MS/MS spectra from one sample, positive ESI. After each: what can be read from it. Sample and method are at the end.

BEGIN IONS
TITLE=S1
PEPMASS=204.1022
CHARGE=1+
57.071 52 C4H9+ (loss of C8H5NO2)
58.066 63 C3H8N+ (loss of C9H6O2)
83.086 72 C6H11+ (loss of C6H3NO2)
90.943 63
90.949 56
97.102 58
98.105 123
106.065 83 C7H8N+ (loss of C5H6O2)
109.066 64 C7H9O+ (loss of C5H5NO)
126.055 81 C6H8NO2+ (loss of C6H6)
126.100 90
144.045 999 C9H6NO+ (loss of C3H8O)
154.051 155
176.072 79 C10H10NO2+ (loss of C2H4)
176.108 88 C11H14NO+ (loss of CO)
186.093 93 C12H12NO+ (loss of H2O)
204.101 508 precursor
END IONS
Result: Ion formula C12H14NO2+; adduct and structure open. Elutes at 12.7 min.

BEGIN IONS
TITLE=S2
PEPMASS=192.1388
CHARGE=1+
58.065 127 C3H8N+ (loss of C9H10O)
59.049 28 C3H7O+ (loss of C9H11N)
76.961 34
96.996 46
99.954 39
105.070 126 C8H9+ (loss of C4H9NO)
119.049 81 C8H7O+ (loss of C4H11N)
132.081 85 C9H10N+ (loss of C3H8O)
133.065 674 C9H9O+ (loss of C3H9N)
160.050 111
164.108 46 C10H14NO+ (loss of C2H4)
174.091 50
174.128 39 C12H16N+ (loss of H2O)
178.061 135
192.139 999 precursor
END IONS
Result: Ion formula C12H18NO+; adduct and structure open. Elutes at 12.8 min.

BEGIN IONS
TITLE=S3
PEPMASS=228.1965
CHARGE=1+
57.070 117 C4H9+ (loss of C9H17NO2)
58.065 999 C3H8N+ (loss of C10H18O2)
62.982 99
78.916 100
82.992 90
88.076 344 C4H10NO+ (loss of C9H16O)
100.113 111 C6H14N+ (loss of C7H12O2)
101.116 131
110.105 102
114.077 147
121.066 101 C8H9O+ (loss of C5H17NO)
126.078 169
149.060 437
150.128 100 C10H16N+ (loss of C3H10O2)
172.182 137
210.094 110
228.198 184 precursor
END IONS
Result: Ion formula C13H26NO2+; adduct and structure open. Elutes at 12.1 min.

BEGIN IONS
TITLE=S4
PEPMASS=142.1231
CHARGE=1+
55.054 11 C4H7+ (loss of C4H9NO)
56.050 207 C3H6N+ (loss of C5H10O)
60.045 95 C2H6NO+ (loss of C6H10)
68.050 14 C4H6N+ (loss of C4H10O)
70.065 126 C4H8N+ (loss of C4H8O)
71.049 15 C4H7O+ (loss of C4H9N)
72.081 71 C4H10N+ (loss of C4H6O)
83.086 36 C6H11+ (loss of C2H5NO)
84.081 16 C5H10N+ (loss of C3H6O)
86.060 48 C4H8NO+ (loss of C4H8)
96.081 28 C6H10N+ (loss of C2H6O)
99.081 25 C6H11O+ (loss of C2H5N)
100.025 21
100.076 29 C5H10NO+ (loss of C3H6)
104.071 12
105.003 16
110.061 35
110.097 39 C7H12N+ (loss of CH4O)
113.097 40 C7H13O+ (loss of CH3N)
124.076 17
128.020 41
142.123 999 precursor
END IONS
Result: Ion formula C8H16NO+; adduct and structure open. Elutes at 12.7 min.

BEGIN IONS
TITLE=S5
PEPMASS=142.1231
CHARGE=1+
55.055 11 C4H7+ (loss of C4H9NO)
56.050 152 C3H6N+ (loss of C5H10O)
60.045 93 C2H6NO+ (loss of C6H10)
70.065 104 C4H8N+ (loss of C4H8O)
72.081 61 C4H10N+ (loss of C4H6O)
83.086 33 C6H11+ (loss of C2H5NO)
84.081 14 C5H10N+ (loss of C3H6O)
86.060 58 C4H8NO+ (loss of C4H8)
86.993 11
96.081 33 C6H10N+ (loss of C2H6O)
97.101 11 C7H13+ (loss of CH3NO)
100.025 28
100.076 16 C5H10NO+ (loss of C3H6)
105.004 22
110.009 11
110.060 28
110.096 34 C7H12N+ (loss of CH4O)
113.096 27 C7H13O+ (loss of CH3N)
114.091 15 C6H12NO+ (loss of C2H4)
124.076 17
128.020 45
142.123 999 precursor
END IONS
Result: Ion formula C8H16NO+; adduct and structure open. Elutes at 12.1 min.

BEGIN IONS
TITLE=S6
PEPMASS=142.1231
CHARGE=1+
56.050 217 C3H6N+ (loss of C5H10O)
57.034 15 C3H5O+ (loss of C5H11N)
60.045 66 C2H6NO+ (loss of C6H10)
69.070 15 C5H9+ (loss of C3H7NO)
70.065 127 C4H8N+ (loss of C4H8O)
71.049 14 C4H7O+ (loss of C4H9N)
72.081 80 C4H10N+ (loss of C4H6O)
83.086 32 C6H11+ (loss of C2H5NO)
84.081 17 C5H10N+ (loss of C3H6O)
86.060 56 C4H8NO+ (loss of C4H8)
96.081 36 C6H10N+ (loss of C2H6O)
99.081 17 C6H11O+ (loss of C2H5N)
100.025 27
100.076 37 C5H10NO+ (loss of C3H6)
104.071 12
105.004 13
110.060 29
110.097 43 C7H12N+ (loss of CH4O)
113.096 30 C7H13O+ (loss of CH3N)
124.075 12
128.020 62
142.123 999 precursor
END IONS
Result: Ion formula C8H16NO+; adduct and structure open. Elutes at 12.4 min.

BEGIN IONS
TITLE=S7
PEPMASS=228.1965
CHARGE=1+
58.065 999 C3H8N+ (loss of C10H18O2)
62.061 101 C2H8NO+ (loss of C11H18O)
88.076 345 C4H10NO+ (loss of C9H16O)
95.086 151 C7H11+ (loss of C6H15NO2)
102.092 167 C5H12NO+ (loss of C8H14O)
112.050 147
118.086 201 C5H12NO2+ (loss of C8H14)
126.078 179
149.061 405
193.123 139
196.133 113
228.198 199 precursor
END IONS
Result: Ion formula C13H26NO2+; adduct and structure open. Elutes at 12.0 min.

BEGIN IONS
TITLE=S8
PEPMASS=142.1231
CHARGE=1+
56.050 205 C3H6N+ (loss of C5H10O)
60.045 126 C2H6NO+ (loss of C6H10)
68.050 12 C4H6N+ (loss of C4H10O)
69.070 18 C5H9+ (loss of C3H7NO)
70.065 112 C4H8N+ (loss of C4H8O)
72.081 77 C4H10N+ (loss of C4H6O)
83.086 46 C6H11+ (loss of C2H5NO)
84.081 16 C5H10N+ (loss of C3H6O)
86.060 59 C4H8NO+ (loss of C4H8)
86.993 14
96.081 34 C6H10N+ (loss of C2H6O)
96.089 12
99.081 14 C6H11O+ (loss of C2H5N)
100.024 26
100.076 24 C5H10NO+ (loss of C3H6)
105.003 19
110.060 37
110.097 39 C7H12N+ (loss of CH4O)
113.096 42 C7H13O+ (loss of CH3N)
124.076 22
128.020 54
142.123 999 precursor
END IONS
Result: Ion formula C8H16NO+; adduct and structure open. Elutes at 12.0 min.

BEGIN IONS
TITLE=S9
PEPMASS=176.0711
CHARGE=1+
58.065 12
81.034 29 C5H5O+ (loss of C5H5NO)
84.081 7
99.961 26
108.045 151 C6H6NO+ (loss of C4H4O)
115.056 6
116.071 8
120.081 6 C8H10N+ (loss of C2O2)
126.055 118 C6H8NO2+ (loss of C4H2)
133.052 7
140.071 7
143.919 8
146.060 8 C9H8NO+ (loss of CH2O)
148.076 47 C9H10NO+ (loss of CO)
176.071 999 precursor
END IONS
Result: Ion formula C10H10NO2+; adduct and structure open. Elutes at 12.5 min.

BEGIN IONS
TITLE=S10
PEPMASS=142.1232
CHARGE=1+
55.055 14 C4H7+ (loss of C4H9NO)
56.050 205 C3H6N+ (loss of C5H10O)
60.045 64 C2H6NO+ (loss of C6H10)
69.070 16 C5H9+ (loss of C3H7NO)
70.065 123 C4H8N+ (loss of C4H8O)
72.081 73 C4H10N+ (loss of C4H6O)
83.086 29 C6H11+ (loss of C2H5NO)
84.081 18 C5H10N+ (loss of C3H6O)
86.060 60 C4H8NO+ (loss of C4H8)
96.081 26 C6H10N+ (loss of C2H6O)
97.101 10 C7H13+ (loss of CH3NO)
99.081 20 C6H11O+ (loss of C2H5N)
100.024 20
100.076 27 C5H10NO+ (loss of C3H6)
105.004 17
110.060 42
110.097 38 C7H12N+ (loss of CH4O)
113.097 46 C7H13O+ (loss of CH3N)
124.076 13
124.112 19 C8H14N+ (loss of H2O)
128.020 47
142.123 999 precursor
END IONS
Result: Ion formula C8H16NO+; adduct and structure open. Elutes at 12.4 min.

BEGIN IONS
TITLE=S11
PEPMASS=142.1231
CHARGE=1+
55.055 26 C4H7+ (loss of C4H9NO)
56.050 189 C3H6N+ (loss of C5H10O)
60.045 47 C2H6NO+ (loss of C6H10)
69.070 20 C5H9+ (loss of C3H7NO)
70.065 130 C4H8N+ (loss of C4H8O)
72.081 71 C4H10N+ (loss of C4H6O)
83.086 19 C6H11+ (loss of C2H5NO)
84.081 19 C5H10N+ (loss of C3H6O)
86.060 41 C4H8NO+ (loss of C4H8)
96.081 23 C6H10N+ (loss of C2H6O)
97.101 34 C7H13+ (loss of CH3NO)
99.081 13 C6H11O+ (loss of C2H5N)
100.024 20
100.076 17 C5H10NO+ (loss of C3H6)
105.004 16
110.060 28
110.097 31 C7H12N+ (loss of CH4O)
113.096 27 C7H13O+ (loss of CH3N)
124.076 14
124.112 12 C8H14N+ (loss of H2O)
128.020 42
142.123 999 precursor
END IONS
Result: Ion formula C8H16NO+; adduct and structure open. Elutes at 12.9 min.

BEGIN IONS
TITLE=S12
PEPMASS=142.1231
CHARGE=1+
56.050 189 C3H6N+ (loss of C5H10O)
60.045 64 C2H6NO+ (loss of C6H10)
69.070 21 C5H9+ (loss of C3H7NO)
70.065 140 C4H8N+ (loss of C4H8O)
72.081 78 C4H10N+ (loss of C4H6O)
83.086 37 C6H11+ (loss of C2H5NO)
84.081 15 C5H10N+ (loss of C3H6O)
86.060 57 C4H8NO+ (loss of C4H8)
96.081 28 C6H10N+ (loss of C2H6O)
96.089 14
99.081 21 C6H11O+ (loss of C2H5N)
100.025 22
100.076 31 C5H10NO+ (loss of C3H6)
104.071 21
105.004 12
110.060 39
110.097 45 C7H12N+ (loss of CH4O)
113.097 50 C7H13O+ (loss of CH3N)
114.092 14 C6H12NO+ (loss of C2H4)
124.076 12
128.020 48
142.123 999 precursor
END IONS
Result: Ion formula C8H16NO+; adduct and structure open. Elutes at 12.7 min.

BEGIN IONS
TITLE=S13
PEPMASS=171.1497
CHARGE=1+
72.045 472 C3H6NO+ (loss of C6H13N)
83.086 128 C6H11+ (loss of C3H8N2O)
89.071 781 C3H9N2O+ (loss of C6H10)
171.150 999 precursor
END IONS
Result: Ion C9H19N2O+, likely [M+H]+ of C9H18N2O; structure open. Elutes at 12.7 min.
Chance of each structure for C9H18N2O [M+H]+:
- 3-Cyclohexyl-1,1-dimethylurea, CN(C)C(=O)NC1CCCCC1 28%
- something else 72%

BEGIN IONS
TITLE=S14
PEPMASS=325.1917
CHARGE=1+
84.081 170 C5H10N+
86.097 999 C5H12N+
91.054 736 C7H7+
109.045 124
233.165 412 C14H21N2O+ (loss of C6H4O)
262.103 71
END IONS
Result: Ion formula C20H25N2O2+; adduct and structure open. Elutes at 13.0 min.

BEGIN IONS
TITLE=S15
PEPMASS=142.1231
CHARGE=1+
56.050 201 C3H6N+ (loss of C5H10O)
60.045 71 C2H6NO+ (loss of C6H10)
69.070 20 C5H9+ (loss of C3H7NO)
70.065 127 C4H8N+ (loss of C4H8O)
72.081 84 C4H10N+ (loss of C4H6O)
82.065 17 C5H8N+ (loss of C3H8O)
83.086 26 C6H11+ (loss of C2H5NO)
86.060 55 C4H8NO+ (loss of C4H8)
96.081 35 C6H10N+ (loss of C2H6O)
96.089 12
99.081 17 C6H11O+ (loss of C2H5N)
100.025 19
100.076 38 C5H10NO+ (loss of C3H6)
104.071 15
110.009 14
110.060 30
110.097 34 C7H12N+ (loss of CH4O)
113.096 37 C7H13O+ (loss of CH3N)
124.076 15
124.112 14 C8H14N+ (loss of H2O)
128.020 41
142.123 999 precursor
END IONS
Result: Ion formula C8H16NO+; adduct and structure open. Elutes at 12.5 min.

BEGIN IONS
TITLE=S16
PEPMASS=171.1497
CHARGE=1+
72.045 492 C3H6NO+ (loss of C6H13N)
83.086 130 C6H11+ (loss of C3H8N2O)
89.071 767 C3H9N2O+ (loss of C6H10)
171.150 999 precursor
END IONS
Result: Ion C9H19N2O+, likely [M+H]+ of C9H18N2O; structure open. Elutes at 12.6 min.
Chance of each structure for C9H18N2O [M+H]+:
- 3-Cyclohexyl-1,1-dimethylurea, CN(C)C(=O)NC1CCCCC1 28%
- something else 72%

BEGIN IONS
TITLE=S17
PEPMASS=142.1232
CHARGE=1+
56.050 183 C3H6N+ (loss of C5H10O)
60.045 53 C2H6NO+ (loss of C6H10)
69.070 20 C5H9+ (loss of C3H7NO)
70.065 121 C4H8N+ (loss of C4H8O)
71.049 12 C4H7O+ (loss of C4H9N)
72.081 58 C4H10N+ (loss of C4H6O)
83.086 14 C6H11+ (loss of C2H5NO)
84.081 13 C5H10N+ (loss of C3H6O)
86.060 43 C4H8NO+ (loss of C4H8)
96.081 31 C6H10N+ (loss of C2H6O)
99.081 14 C6H11O+ (loss of C2H5N)
100.025 17
100.076 22 C5H10NO+ (loss of C3H6)
104.071 11
105.004 20
110.061 32
110.097 34 C7H12N+ (loss of CH4O)
113.096 29 C7H13O+ (loss of CH3N)
114.055 13
124.112 12 C8H14N+ (loss of H2O)
128.020 44
142.123 999 precursor
END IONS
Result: Ion formula C8H16NO+; adduct and structure open. Elutes at 12.6 min.

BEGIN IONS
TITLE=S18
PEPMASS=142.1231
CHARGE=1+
55.055 12 C4H7+ (loss of C4H9NO)
56.050 159 C3H6N+ (loss of C5H10O)
60.045 82 C2H6NO+ (loss of C6H10)
69.070 12 C5H9+ (loss of C3H7NO)
70.065 110 C4H8N+ (loss of C4H8O)
72.081 52 C4H10N+ (loss of C4H6O)
83.086 26 C6H11+ (loss of C2H5NO)
84.081 23 C5H10N+ (loss of C3H6O)
86.060 40 C4H8NO+ (loss of C4H8)
96.081 26 C6H10N+ (loss of C2H6O)
97.102 17 C7H13+ (loss of CH3NO)
99.081 21 C6H11O+ (loss of C2H5N)
100.024 17
100.076 23 C5H10NO+ (loss of C3H6)
104.071 10
110.060 24
110.097 30 C7H12N+ (loss of CH4O)
113.097 32 C7H13O+ (loss of CH3N)
124.076 14
124.112 14 C8H14N+ (loss of H2O)
128.020 38
142.123 999 precursor
END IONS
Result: Ion formula C8H16NO+; adduct and structure open. Elutes at 12.8 min.

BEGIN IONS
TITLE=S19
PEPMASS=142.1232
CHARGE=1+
56.050 211 C3H6N+ (loss of C5H10O)
60.045 110 C2H6NO+ (loss of C6H10)
69.070 18 C5H9+ (loss of C3H7NO)
70.065 135 C4H8N+ (loss of C4H8O)
72.081 69 C4H10N+ (loss of C4H6O)
83.086 32 C6H11+ (loss of C2H5NO)
84.081 22 C5H10N+ (loss of C3H6O)
86.060 56 C4H8NO+ (loss of C4H8)
96.081 39 C6H10N+ (loss of C2H6O)
99.081 13 C6H11O+ (loss of C2H5N)
100.025 34
100.076 23 C5H10NO+ (loss of C3H6)
104.071 13
105.004 19
110.009 18
110.061 28
110.097 43 C7H12N+ (loss of CH4O)
113.096 21 C7H13O+ (loss of CH3N)
124.076 14
124.112 17 C8H14N+ (loss of H2O)
128.020 51
142.123 999 precursor
END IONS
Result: Ion formula C8H16NO+; adduct and structure open. Elutes at 12.0 min.

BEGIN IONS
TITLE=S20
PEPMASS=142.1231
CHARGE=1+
56.050 197 C3H6N+ (loss of C5H10O)
60.045 69 C2H6NO+ (loss of C6H10)
69.070 13 C5H9+ (loss of C3H7NO)
70.065 132 C4H8N+ (loss of C4H8O)
72.081 69 C4H10N+ (loss of C4H6O)
83.086 26 C6H11+ (loss of C2H5NO)
84.081 22 C5H10N+ (loss of C3H6O)
86.060 76 C4H8NO+ (loss of C4H8)
86.993 15
96.081 37 C6H10N+ (loss of C2H6O)
96.089 13
99.081 17 C6H11O+ (loss of C2H5N)
100.025 28
100.076 26 C5H10NO+ (loss of C3H6)
104.071 14
105.003 14
110.061 35
110.097 44 C7H12N+ (loss of CH4O)
113.096 38 C7H13O+ (loss of CH3N)
124.076 15
128.020 55
142.123 999 precursor
END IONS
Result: Ion formula C8H16NO+; adduct and structure open. Elutes at 12.3 min.

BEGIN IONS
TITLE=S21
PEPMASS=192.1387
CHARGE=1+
56.081 32
58.066 140 C3H8N+ (loss of C9H10O)
71.007 30
83.960 42
96.995 40
105.070 154 C8H9+ (loss of C4H9NO)
119.049 67 C8H7O+ (loss of C4H11N)
120.081 59 C8H10N+ (loss of C4H8O)
128.053 40
132.081 443 C9H10N+ (loss of C3H8O)
133.065 678 C9H9O+ (loss of C3H9N)
150.092 130 C9H12NO+ (loss of C3H6)
160.051 134
162.136 125
165.055 56
174.092 79
178.060 129
192.138 999 precursor
END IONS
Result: Ion formula C12H18NO+; adduct and structure open. Elutes at 12.8 min.

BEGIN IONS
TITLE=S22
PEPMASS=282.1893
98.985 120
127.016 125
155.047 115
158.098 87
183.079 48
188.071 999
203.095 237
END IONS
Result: No confident match or formula. Elutes at 12.3 min.

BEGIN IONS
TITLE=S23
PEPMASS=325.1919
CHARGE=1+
84.081 176 C5H10N+
86.097 999 C5H12N+
91.055 753 C7H7+
109.045 341
116.050 51 C8H6N+
233.165 419 C14H21N2O+ (loss of C6H4O)
234.072 48
262.103 195
END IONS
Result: Ion formula C20H25N2O2+; adduct and structure open. Elutes at 12.9 min.

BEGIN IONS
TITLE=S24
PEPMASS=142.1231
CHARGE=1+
56.050 215 C3H6N+ (loss of C5H10O)
60.045 77 C2H6NO+ (loss of C6H10)
69.070 16 C5H9+ (loss of C3H7NO)
70.065 138 C4H8N+ (loss of C4H8O)
72.081 74 C4H10N+ (loss of C4H6O)
83.086 20 C6H11+ (loss of C2H5NO)
84.081 21 C5H10N+ (loss of C3H6O)
86.060 52 C4H8NO+ (loss of C4H8)
96.081 35 C6H10N+ (loss of C2H6O)
99.081 17 C6H11O+ (loss of C2H5N)
100.025 22
100.076 21 C5H10NO+ (loss of C3H6)
104.071 11
105.004 16
110.009 11
110.060 33
110.097 40 C7H12N+ (loss of CH4O)
113.096 38 C7H13O+ (loss of CH3N)
124.076 18
124.112 13 C8H14N+ (loss of H2O)
128.020 49
142.123 999 precursor
END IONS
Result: Ion formula C8H16NO+; adduct and structure open. Elutes at 12.6 min.

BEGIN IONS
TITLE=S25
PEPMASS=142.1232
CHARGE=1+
55.055 10 C4H7+ (loss of C4H9NO)
56.050 145 C3H6N+ (loss of C5H10O)
60.045 57 C2H6NO+ (loss of C6H10)
69.070 12 C5H9+ (loss of C3H7NO)
70.065 100 C4H8N+ (loss of C4H8O)
72.081 51 C4H10N+ (loss of C4H6O)
83.086 26 C6H11+ (loss of C2H5NO)
84.081 12 C5H10N+ (loss of C3H6O)
86.060 86 C4H8NO+ (loss of C4H8)
96.081 21 C6H10N+ (loss of C2H6O)
99.081 14 C6H11O+ (loss of C2H5N)
100.025 24
100.076 24 C5H10NO+ (loss of C3H6)
104.071 9
105.004 15
110.008 11
110.060 31
110.097 27 C7H12N+ (loss of CH4O)
113.097 34 C7H13O+ (loss of CH3N)
124.076 10
128.020 42
142.123 999 precursor
END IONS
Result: Ion formula C8H16NO+; adduct and structure open. Elutes at 12.3 min.

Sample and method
Acquired on: Q Exactive
Study design: Swiss wastewater treatment plant effluent samples were measured by LC-HRMS/MS for retrospective non-target analysis in regulatory water monitoring. Samples come from many plants collected in two different weeks.
Preparation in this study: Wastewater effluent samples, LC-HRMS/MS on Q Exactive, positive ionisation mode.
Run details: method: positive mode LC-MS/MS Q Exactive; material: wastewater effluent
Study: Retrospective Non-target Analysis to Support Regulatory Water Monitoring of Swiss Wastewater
